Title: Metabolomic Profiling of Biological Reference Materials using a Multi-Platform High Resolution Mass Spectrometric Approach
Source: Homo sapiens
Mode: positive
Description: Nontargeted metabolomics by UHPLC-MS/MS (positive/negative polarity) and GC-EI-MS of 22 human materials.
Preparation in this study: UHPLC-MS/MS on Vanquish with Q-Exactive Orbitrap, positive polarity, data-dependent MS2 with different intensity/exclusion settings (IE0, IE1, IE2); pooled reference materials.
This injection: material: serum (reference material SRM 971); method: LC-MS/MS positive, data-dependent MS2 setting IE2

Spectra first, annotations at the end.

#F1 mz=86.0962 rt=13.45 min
pico 56.0497 intens. 74 C3H6N+ loss of C2H6 / pico 58.0654 intens. 19 / pico 69.0334 intens. 30 / pico 69.0697 intens. 56 C5H9+ loss of NH3 / pico 70.0649 intens. 27 / pico 71.0729 intens. 704 / pico 86.0962 intens. 999 precursor
#F2 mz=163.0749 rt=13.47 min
pico 81.0697 intens. 28 / pico 91.0542 intens. 35 / pico 93.0699 intens. 41 C7H9+ loss of C3H2O2 / pico 95.0854 intens. 31 / pico 105.0334 intens. 999 C7H5O+ loss of C3H6O / pico 107.0854 intens. 87 C8H11+ loss of C2O2 / pico 112.9665 intens. 59 / pico 116.1491 intens. 24 / pico 116.8457 intens. 22 / pico 117.0697 intens. 107 C9H9+ loss of CH2O2 / pico 121.0649 intens. 26 / pico 121.1013 intens. 67 / pico 121.9565 intens. 58 / pico 132.9591 intens. 21 / pico 145.0647 intens. 316 C10H9O+ loss of H2O / pico 163.0752 intens. 518 precursor
#F3 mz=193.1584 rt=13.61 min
pico 67.0541 intens. 85 C5H7+ loss of C8H14O / pico 81.0698 intens. 105 C6H9+ loss of C7H12O / pico 91.0540 intens. 58 C7H7+ loss of C6H14O / pico 93.0700 intens. 87 C7H9+ loss of C6H12O / pico 95.0854 intens. 192 C7H11+ loss of C6H10O / pico 97.0646 intens. 55 C6H9O+ loss of C7H12 / pico 105.0698 intens. 45 C8H9+ loss of C5H12O / pico 107.0852 intens. 82 C8H11+ loss of C5H10O / pico 109.1012 intens. 132 C8H13+ loss of C5H8O / pico 119.0852 intens. 132 C9H11+ loss of C4H10O / pico 121.1010 intens. 55 C9H13+ loss of C4H8O / pico 133.1010 intens. 204 C10H13+ loss of C3H8O / pico 135.1166 intens. 75 C10H15+ loss of C3H6O / pico 147.1167 intens. 140 C11H15+ loss of C2H6O / pico 149.1323 intens. 135 C11H17+ loss of C2H4O / pico 175.1117 intens. 51 / pico 175.1479 intens. 561 C13H19+ loss of H2O / pico 193.1585 intens. 999 precursor
#F4 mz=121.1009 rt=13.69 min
pico 53.0389 intens. 51 C4H5+ loss of C5H8 / pico 65.0387 intens. 339 C5H5+ loss of C4H8 / pico 67.0544 intens. 112 C5H7+ loss of C4H6 / pico 79.0541 intens. 499 C6H7+ loss of C3H6 / pico 91.0541 intens. 146 C7H7+ loss of C2H6 / pico 93.0336 intens. 142 / pico 93.0697 intens. 999 C7H9+ loss of C2H4 / pico 95.0489 intens. 95 / pico 105.0698 intens. 162 C8H9+ loss of CH4 / pico 111.0439 intens. 89 / pico 121.1010 intens. 763 precursor
#F5 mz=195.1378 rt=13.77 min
pico 57.0702 intens. 687 C4H9+ loss of C8H10O2 / pico 81.0698 intens. 284 C6H9+ loss of C6H10O2 / pico 93.0699 intens. 324 C7H9+ loss of C5H10O2 / pico 95.0855 intens. 470 C7H11+ loss of C5H8O2 / pico 107.0854 intens. 144 C8H11+ loss of C4H8O2 / pico 109.1012 intens. 999 C8H13+ loss of C4H6O2 / pico 111.0802 intens. 364 C7H11O+ loss of C5H8O / pico 112.9664 intens. 251 / pico 123.1166 intens. 140 C9H15+ loss of C3H4O2 / pico 125.0960 intens. 341 C8H13O+ loss of C4H6O / pico 135.1168 intens. 322 C10H15+ loss of C2H4O2 / pico 139.0751 intens. 476 C8H11O2+ loss of C4H8 / pico 148.9770 intens. 175 / pico 149.1322 intens. 728 C11H17+ loss of CH2O2 / pico 151.1481 intens. 190 C11H19+ loss of CO2 / pico 167.1429 intens. 716 C11H19O+ loss of CO / pico 177.1273 intens. 206 C12H17O+ loss of H2O / pico 195.1371 intens. 933 precursor
#F6 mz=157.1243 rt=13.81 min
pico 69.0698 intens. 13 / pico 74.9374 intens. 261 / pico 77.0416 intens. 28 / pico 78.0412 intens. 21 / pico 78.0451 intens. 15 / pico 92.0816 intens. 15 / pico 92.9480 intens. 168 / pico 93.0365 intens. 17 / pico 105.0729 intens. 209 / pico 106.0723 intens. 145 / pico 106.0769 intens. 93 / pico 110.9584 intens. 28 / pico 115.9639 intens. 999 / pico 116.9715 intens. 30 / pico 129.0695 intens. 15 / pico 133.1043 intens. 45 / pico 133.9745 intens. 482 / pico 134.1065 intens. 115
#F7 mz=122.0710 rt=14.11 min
pico 54.0341 intens. 80 C3H4N+ loss of C3H4N2 / pico 68.0492 intens. 29 C4H6N+ loss of C2H2N2 / pico 81.0405 intens. 24 / pico 81.0447 intens. 159 C4H5N2+ loss of C2H3N / pico 82.0524 intens. 92 / pico 84.9153 intens. 26 / pico 95.0602 intens. 156 C5H7N2+ loss of HCN / pico 105.0445 intens. 44 C6H5N2+ loss of NH3 / pico 122.0711 intens. 999 precursor
#F8 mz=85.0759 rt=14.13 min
pico 52.8968 intens. 50 / pico 57.0449 intens. 96 C2H5N2+ loss of C2H4 / pico 58.0652 intens. 95 C3H8N+ loss of HCN / pico 68.0495 intens. 332 C4H6N+ loss of NH3 / pico 77.9622 intens. 60 / pico 85.0759 intens. 999 precursor
#F9 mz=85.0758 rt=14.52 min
pico 56.0496 intens. 58 C3H6N+ loss of CH3N / pico 57.0449 intens. 103 C2H5N2+ loss of C2H4 / pico 68.0495 intens. 295 C4H6N+ loss of NH3 / pico 85.0759 intens. 999 precursor
#F10 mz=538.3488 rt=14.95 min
pico 68.9156 intens. 18 / pico 86.0963 intens. 53 C5H12N+ / pico 104.1069 intens. 760 C5H14NO+ / pico 145.9084 intens. 23 / pico 184.0732 intens. 999 C5H15NO4P+ / pico 264.2683 intens. 24 / pico 273.7924 intens. 22 / pico 314.6837 intens. 24 / pico 427.9913 intens. 22 / pico 467.4618 intens. 21 / pico 510.9330 intens. 21 / pico 520.3404 intens. 98 C26H51NO7P+ loss of H2O / pico 538.3492 intens. 365 precursor
#F11 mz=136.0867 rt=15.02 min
pico 68.0495 intens. 129 C4H6N+ loss of C3H4N2 / pico 87.0097 intens. 108 / pico 95.0604 intens. 240 C5H7N2+ loss of C2H3N / pico 109.0759 intens. 258 C6H9N2+ loss of HCN / pico 136.0867 intens. 999 precursor
#F12 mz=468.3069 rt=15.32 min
pico 52.0340 intens. 17 / pico 60.0809 intens. 22 / pico 86.0963 intens. 63 C5H12N+ / pico 96.9787 intens. 17 / pico 97.9388 intens. 18 / pico 99.9842 intens. 21 / pico 104.1069 intens. 668 C5H14NO+ / pico 119.8810 intens. 22 / pico 146.9876 intens. 18 / pico 171.1203 intens. 21 / pico 184.0730 intens. 999 C5H15NO4P+ / pico 285.2445 intens. 21 / pico 386.6678 intens. 18 / pico 394.8805 intens. 19 / pico 450.2975 intens. 84 C22H45NO6P+ loss of H2O / pico 468.3073 intens. 246 precursor
#F13 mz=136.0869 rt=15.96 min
pico 68.0495 intens. 132 C4H6N+ loss of C3H4N2 / pico 95.0601 intens. 261 C5H7N2+ loss of C2H3N / pico 96.0680 intens. 117 / pico 109.0760 intens. 230 C6H9N2+ loss of HCN / pico 136.0866 intens. 999 precursor
#F14 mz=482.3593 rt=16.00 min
pico 60.0808 intens. 20 C3H10N+ / pico 62.0601 intens. 10 / pico 71.0854 intens. 12 C5H11+ / pico 75.0440 intens. 13 C3H7O2+ / pico 85.1011 intens. 12 C6H13+ / pico 86.0963 intens. 65 C5H12N+ / pico 89.0595 intens. 18 / pico 104.1068 intens. 999 C5H14NO+ / pico 124.9997 intens. 30 C2H6O4P+ / pico 133.0860 intens. 15 / pico 184.0731 intens. 512 C5H15NO4P+ / pico 283.1750 intens. 11 / pico 299.2573 intens. 11 / pico 341.3047 intens. 34 / pico 410.2390 intens. 11 / pico 441.2961 intens. 57 / pico 464.3147 intens. 16 / pico 482.3630 intens. 266 precursor
#F15 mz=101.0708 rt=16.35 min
pico 54.0601 intens. 23 / pico 59.0605 intens. 273 C2H7N2+ loss of C2H2O / pico 59.9304 intens. 34 / pico 60.0446 intens. 999 C2H6NO+ loss of C2H3N / pico 83.9285 intens. 29
#F16 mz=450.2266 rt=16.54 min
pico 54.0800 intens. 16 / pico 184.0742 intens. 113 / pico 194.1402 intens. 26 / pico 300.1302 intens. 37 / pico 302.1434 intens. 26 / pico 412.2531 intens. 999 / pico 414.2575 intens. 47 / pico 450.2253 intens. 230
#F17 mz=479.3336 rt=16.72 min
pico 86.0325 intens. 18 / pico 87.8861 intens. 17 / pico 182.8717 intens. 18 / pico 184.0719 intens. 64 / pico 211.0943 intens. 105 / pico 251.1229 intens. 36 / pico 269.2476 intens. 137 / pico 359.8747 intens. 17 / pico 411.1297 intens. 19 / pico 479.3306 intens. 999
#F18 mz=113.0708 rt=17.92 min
pico 53.0026 intens. 26 / pico 57.0701 intens. 999 C4H9+ loss of CN2O / pico 69.0447 intens. 209 C3H5N2+ loss of C2H4O / pico 71.0855 intens. 388 / pico 90.0006 intens. 35 / pico 99.0062 intens. 64 / pico 113.0708 intens. 416 precursor
#F19 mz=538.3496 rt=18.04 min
pico 60.0808 intens. 18 / pico 86.0963 intens. 150 C5H12N+ / pico 104.1068 intens. 863 C5H14NO+ / pico 105.1103 intens. 23 / pico 124.9992 intens. 20 / pico 184.0730 intens. 999 C5H15NO4P+ / pico 185.0761 intens. 21 / pico 240.0989 intens. 22 / pico 282.0050 intens. 20 / pico 314.0270 intens. 22 / pico 478.3256 intens. 48 / pico 479.3340 intens. 22 / pico 496.3381 intens. 22 / pico 506.3610 intens. 43 / pico 507.3605 intens. 42 / pico 520.3398 intens. 68 C26H51NO7P+ loss of H2O / pico 524.2612 intens. 27 / pico 538.3499 intens. 276 precursor

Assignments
F1 (86.0962): Ion formula probably C5H12N+. May be an in-source fragment. Estimated probability 0.78.
F2 (163.0749): Composition C10H11O2+; not identified further. Estimated probability 1.00.
F3 (193.1584): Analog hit: 12-Hydroxy lauric acid | O=C(O)CCCCCCCCCCCO | [M+H-2H2O]+ | delta +12.0000 | +C. Ion formula C13H21O+.
F4 (121.1009): Composition C9H13+; not identified further.
F5 (195.1378): Composition C12H19O2+; not identified further.
F6 (157.1243): No confident match or formula.
F7 (122.0710): Composition C6H8N3+; not identified further.
F8 (85.0759): Composition C4H9N2+; not identified further. Estimated probability 1.00.
F9 (85.0758): C4H9N2+; most likely C4H8N2 as [M+H]+. No structure assigned. Estimated probability 0.96.
F10 (538.3488): [M+H]+ of LPC 18:1;O, C26H52NO8P. Estimated probability 0.91.
F11 (136.0867): Composition C7H10N3+; not identified further.
F12 (468.3069): LPC 14:0, C22H46NO7P, [M+H]+; lysophosphatidylcholine by its class-specific fragments.
F13 (136.0869): Composition C7H10N3+; not identified further.
F14 (482.3593): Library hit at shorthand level: LPC O-16:0 | C24H52NO6P | [M+H]+.
F15 (101.0708): Composition C4H9N2O+; not identified further. Estimated probability 1.00.
F16 (450.2266): Unassigned.
F17 (479.3336): Not annotated.
F18 (113.0708): Composition C5H9N2O+; not identified further.
F19 (538.3496): [M+H]+ of LPC 18:1;O, C26H52NO8P. Estimated probability 0.90.
